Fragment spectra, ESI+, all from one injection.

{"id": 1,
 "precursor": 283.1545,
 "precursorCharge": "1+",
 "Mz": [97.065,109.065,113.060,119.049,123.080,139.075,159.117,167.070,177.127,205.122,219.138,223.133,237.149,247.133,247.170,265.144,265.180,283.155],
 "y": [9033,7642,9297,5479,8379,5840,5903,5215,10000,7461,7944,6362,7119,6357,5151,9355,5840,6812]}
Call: Composition C15H23O5+; not identified further. tR 286 s.

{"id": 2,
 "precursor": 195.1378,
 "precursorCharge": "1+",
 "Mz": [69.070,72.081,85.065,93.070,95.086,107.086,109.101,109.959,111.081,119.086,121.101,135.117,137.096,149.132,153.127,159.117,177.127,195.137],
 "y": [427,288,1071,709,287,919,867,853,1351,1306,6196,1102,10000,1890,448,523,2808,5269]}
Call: Composition C12H19O2+; not identified further. tR 309 s.

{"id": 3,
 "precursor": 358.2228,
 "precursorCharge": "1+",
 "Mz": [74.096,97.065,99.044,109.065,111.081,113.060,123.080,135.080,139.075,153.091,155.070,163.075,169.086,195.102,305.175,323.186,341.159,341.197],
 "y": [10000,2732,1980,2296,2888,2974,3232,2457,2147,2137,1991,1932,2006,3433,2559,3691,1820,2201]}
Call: Composition C18H32NO6+; not identified further. tR 310 s.

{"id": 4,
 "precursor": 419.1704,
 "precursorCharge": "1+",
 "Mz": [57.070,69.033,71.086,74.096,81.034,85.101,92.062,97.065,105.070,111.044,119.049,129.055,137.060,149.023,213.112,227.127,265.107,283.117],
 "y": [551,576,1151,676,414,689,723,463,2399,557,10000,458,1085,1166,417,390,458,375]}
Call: Ion C22H27O8+, likely [M+H]+ of C22H26O8; structure open. tR 312 s.

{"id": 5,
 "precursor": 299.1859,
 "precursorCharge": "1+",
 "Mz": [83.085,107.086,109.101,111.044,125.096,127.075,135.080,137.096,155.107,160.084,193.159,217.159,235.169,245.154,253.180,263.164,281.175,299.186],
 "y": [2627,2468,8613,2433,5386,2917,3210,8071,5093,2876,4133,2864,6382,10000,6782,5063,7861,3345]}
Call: Composition C16H27O5+; not identified further. tR 316 s.

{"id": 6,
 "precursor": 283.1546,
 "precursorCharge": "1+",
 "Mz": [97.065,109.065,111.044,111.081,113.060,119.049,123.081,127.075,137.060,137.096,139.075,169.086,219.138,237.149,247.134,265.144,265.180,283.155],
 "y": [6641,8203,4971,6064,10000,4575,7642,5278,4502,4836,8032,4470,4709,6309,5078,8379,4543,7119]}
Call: Peaks explained: 265.144 C15H21O4+, 139.075 C8H11O2+, 123.081 C8H11O+, 113.060 C6H9O2+, 109.065 C7H9O+, 97.065 C6H9O+. Composition C15H23O5+; not identified further. tR 308 s.

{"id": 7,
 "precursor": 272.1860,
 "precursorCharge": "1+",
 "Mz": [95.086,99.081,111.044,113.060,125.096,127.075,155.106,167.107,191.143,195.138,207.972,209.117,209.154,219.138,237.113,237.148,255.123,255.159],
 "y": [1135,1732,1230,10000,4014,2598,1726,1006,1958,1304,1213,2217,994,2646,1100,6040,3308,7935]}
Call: Fragments: 255.159 C14H23O4+, 237.148 C14H21O3+, 113.060 C6H9O2+. Composition C14H26NO4+; not identified further. tR 304 s.

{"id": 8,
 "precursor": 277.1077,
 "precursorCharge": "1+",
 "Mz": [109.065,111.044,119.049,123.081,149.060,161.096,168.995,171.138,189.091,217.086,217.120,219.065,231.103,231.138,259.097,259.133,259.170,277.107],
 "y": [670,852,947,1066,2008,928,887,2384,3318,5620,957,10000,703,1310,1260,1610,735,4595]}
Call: Ion C15H17O5+, likely [M+H]+ of C15H16O5; structure open. tR 294 s.

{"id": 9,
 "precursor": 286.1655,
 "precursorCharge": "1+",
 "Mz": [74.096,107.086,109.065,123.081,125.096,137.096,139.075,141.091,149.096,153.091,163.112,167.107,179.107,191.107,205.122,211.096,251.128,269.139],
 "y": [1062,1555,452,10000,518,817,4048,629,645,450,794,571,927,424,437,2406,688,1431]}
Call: Composition C14H24NO5+; not identified further. tR 319 s.

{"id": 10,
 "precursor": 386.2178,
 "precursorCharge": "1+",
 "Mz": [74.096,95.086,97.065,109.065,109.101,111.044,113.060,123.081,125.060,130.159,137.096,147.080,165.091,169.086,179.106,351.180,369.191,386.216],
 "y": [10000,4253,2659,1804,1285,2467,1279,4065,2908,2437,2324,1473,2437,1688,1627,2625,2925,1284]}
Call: Composition C19H32NO7+; not identified further. tR 319 s.

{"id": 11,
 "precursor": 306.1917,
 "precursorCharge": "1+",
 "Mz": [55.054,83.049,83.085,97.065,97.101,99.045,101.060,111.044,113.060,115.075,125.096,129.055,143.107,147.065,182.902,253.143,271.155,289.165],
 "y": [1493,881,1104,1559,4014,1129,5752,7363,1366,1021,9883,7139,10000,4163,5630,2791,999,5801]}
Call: Composition C14H28NO6+; not identified further. tR 305 s.

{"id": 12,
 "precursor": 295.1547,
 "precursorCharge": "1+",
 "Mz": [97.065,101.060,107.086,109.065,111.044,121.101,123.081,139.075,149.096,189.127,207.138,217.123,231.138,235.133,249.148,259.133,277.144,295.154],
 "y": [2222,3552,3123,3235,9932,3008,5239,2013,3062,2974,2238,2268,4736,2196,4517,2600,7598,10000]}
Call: Assigned ions: 277.144 C16H21O4+, 111.044 C6H7O2+. Best ion formula, uncertain: C16H23O5+. tR 289 s.

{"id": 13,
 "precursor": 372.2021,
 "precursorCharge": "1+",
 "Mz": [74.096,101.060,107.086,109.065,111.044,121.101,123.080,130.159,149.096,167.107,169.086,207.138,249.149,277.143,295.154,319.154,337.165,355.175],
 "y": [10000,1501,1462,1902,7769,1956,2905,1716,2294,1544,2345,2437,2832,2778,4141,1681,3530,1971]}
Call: Assigned ions: 337.165 C18H25O6+, 295.154 C16H23O5+, 111.044 C6H7O2+. Composition C18H30NO7+; not identified further. tR 288 s.

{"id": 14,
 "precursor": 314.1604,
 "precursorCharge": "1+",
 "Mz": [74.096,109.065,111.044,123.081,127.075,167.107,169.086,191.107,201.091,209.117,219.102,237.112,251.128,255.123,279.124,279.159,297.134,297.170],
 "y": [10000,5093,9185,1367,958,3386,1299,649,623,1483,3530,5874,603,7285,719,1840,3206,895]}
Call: Composition C15H24NO6+; not identified further. tR 301 s.

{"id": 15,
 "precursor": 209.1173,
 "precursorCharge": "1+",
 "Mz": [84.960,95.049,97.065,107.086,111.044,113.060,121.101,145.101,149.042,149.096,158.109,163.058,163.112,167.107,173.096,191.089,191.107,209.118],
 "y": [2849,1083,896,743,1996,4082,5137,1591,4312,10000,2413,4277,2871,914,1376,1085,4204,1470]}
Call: Main product ions: 191.107 C12H15O2+, 149.096 C10H13O+, 121.101 C9H13+. Composition C12H17O3+; not identified further. tR 309 s.

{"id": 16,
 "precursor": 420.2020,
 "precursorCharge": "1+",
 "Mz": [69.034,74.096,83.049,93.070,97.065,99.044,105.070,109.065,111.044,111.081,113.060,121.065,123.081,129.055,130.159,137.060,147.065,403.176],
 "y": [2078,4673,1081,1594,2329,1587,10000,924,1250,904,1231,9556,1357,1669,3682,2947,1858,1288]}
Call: Composition C22H30NO7+; not identified further. tR 292 s.

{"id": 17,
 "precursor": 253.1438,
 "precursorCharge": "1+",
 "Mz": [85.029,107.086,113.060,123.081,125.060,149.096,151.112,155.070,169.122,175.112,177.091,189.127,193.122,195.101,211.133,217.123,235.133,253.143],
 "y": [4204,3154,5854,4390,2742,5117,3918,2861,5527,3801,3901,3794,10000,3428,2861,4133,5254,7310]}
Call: Peaks explained: 193.122 C12H17O2+, 113.060 C6H9O2+. Composition C14H21O4+; not identified further. tR 292 s.

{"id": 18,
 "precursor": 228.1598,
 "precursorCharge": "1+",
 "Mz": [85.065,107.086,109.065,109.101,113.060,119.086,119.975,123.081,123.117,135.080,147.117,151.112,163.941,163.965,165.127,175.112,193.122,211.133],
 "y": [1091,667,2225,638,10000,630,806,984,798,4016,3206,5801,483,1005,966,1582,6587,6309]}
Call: Composition C12H22NO3+; not identified further. tR 298 s.

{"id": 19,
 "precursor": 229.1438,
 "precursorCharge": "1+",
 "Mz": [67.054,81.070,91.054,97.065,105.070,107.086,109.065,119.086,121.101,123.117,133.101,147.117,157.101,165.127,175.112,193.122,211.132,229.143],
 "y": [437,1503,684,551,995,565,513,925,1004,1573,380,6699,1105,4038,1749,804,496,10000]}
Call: C12H20O4, seen as [M+H]+: FA 12:2;O2. tR 303 s.

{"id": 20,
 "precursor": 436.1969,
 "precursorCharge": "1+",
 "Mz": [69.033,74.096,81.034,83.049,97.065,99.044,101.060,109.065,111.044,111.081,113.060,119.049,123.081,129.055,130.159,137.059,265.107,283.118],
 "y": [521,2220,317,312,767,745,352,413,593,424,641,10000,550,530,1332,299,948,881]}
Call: Composition C22H30NO8+; not identified further. tR 320 s.

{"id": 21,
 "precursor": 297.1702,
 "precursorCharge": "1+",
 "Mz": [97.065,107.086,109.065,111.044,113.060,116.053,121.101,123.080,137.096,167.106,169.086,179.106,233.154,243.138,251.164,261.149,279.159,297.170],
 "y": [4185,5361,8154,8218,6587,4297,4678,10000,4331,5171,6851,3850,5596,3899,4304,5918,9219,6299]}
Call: Assigned ions: 279.159 C16H23O4+, 123.080 C8H11O+, 111.044 C6H7O2+, 109.065 C7H9O+. Composition C16H25O5+; not identified further. tR 301 s.

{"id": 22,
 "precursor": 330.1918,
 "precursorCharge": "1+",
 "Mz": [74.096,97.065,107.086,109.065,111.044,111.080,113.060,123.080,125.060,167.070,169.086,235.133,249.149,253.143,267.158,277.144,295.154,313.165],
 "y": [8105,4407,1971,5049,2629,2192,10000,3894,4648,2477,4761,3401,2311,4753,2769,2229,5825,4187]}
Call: Composition C16H28NO6+; not identified further. tR 309 s.

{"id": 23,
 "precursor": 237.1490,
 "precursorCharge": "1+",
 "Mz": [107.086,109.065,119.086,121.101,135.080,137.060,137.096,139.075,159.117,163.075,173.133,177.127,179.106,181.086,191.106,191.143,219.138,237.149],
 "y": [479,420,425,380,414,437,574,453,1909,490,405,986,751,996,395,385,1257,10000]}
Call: Assigned ions: 219.138 C14H19O2+, 181.086 C10H13O3+, 179.106 C11H15O2+, 177.127 C12H17O+, 159.117 C12H15+, 137.096 C9H13O+. Composition C14H21O3+; not identified further. tR 299 s.

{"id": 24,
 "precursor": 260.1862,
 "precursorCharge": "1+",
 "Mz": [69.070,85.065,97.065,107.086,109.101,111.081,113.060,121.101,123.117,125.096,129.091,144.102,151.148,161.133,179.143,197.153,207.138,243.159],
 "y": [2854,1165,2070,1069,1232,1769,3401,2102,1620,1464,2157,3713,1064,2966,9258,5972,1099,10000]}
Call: Composition C13H26NO4+; not identified further. tR 319 s.

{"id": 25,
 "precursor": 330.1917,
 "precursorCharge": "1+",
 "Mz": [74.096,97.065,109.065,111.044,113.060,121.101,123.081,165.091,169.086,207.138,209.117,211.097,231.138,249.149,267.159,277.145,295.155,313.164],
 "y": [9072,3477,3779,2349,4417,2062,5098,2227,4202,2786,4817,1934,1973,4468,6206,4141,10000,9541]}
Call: Peaks explained: 313.164 C16H25O6+, 295.155 C16H23O5+, 267.159 C15H23O4+, 249.149 C15H21O3+, 209.117 C12H17O3+, 123.081 C8H11O+. Composition C16H28NO6+; not identified further. tR 289 s.

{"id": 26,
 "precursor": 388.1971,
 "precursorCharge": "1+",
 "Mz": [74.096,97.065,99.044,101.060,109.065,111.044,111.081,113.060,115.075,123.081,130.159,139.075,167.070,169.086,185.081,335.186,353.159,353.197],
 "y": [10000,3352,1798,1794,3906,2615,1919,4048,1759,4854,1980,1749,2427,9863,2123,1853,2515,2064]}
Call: Fragments: 169.086 C9H13O3+, 123.081 C8H11O+, 113.060 C6H9O2+, 111.044 C6H7O2+, 109.065 C7H9O+, 97.065 C6H9O+. Composition C18H30NO8+; not identified further. tR 290 s.

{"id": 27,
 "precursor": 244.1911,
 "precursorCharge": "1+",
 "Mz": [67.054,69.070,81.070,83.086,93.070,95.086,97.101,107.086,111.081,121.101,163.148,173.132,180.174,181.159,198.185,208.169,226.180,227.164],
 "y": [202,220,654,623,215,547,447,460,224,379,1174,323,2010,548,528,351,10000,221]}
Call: Ion C13H26NO3+, likely [M+H]+ of C13H25NO3; structure open. tR 312 s.
Candidates for C13H25NO3 [M+H]+, with the chance of each: 13-amino-13-oxotridecanoic acid, NC(=O)CCCCCCCCCCCC(=O)O (in silico) 0.21 | none of these 0.79

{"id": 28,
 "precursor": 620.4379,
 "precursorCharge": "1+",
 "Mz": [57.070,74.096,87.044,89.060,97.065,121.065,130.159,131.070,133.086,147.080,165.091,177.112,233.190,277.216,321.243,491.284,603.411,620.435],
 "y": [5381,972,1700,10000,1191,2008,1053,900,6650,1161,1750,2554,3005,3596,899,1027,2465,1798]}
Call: Composition C32H62NO10+; not identified further. tR 308 s.

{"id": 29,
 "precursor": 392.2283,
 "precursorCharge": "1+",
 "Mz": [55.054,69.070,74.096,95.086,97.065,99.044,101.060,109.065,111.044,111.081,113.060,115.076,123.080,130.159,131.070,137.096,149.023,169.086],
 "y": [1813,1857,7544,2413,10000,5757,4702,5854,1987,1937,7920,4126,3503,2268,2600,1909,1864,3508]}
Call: Fragment formulas: 115.076 C6H11O2+, 113.060 C6H9O2+, 109.065 C7H9O+, 101.060 C5H9O2+, 99.044 C5H7O2+, 97.065 C6H9O+. Composition C18H34NO8+; not identified further. tR 302 s.

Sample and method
Species named by the depositors: Cyanobacteria
Acquired on: Q Exactive
Study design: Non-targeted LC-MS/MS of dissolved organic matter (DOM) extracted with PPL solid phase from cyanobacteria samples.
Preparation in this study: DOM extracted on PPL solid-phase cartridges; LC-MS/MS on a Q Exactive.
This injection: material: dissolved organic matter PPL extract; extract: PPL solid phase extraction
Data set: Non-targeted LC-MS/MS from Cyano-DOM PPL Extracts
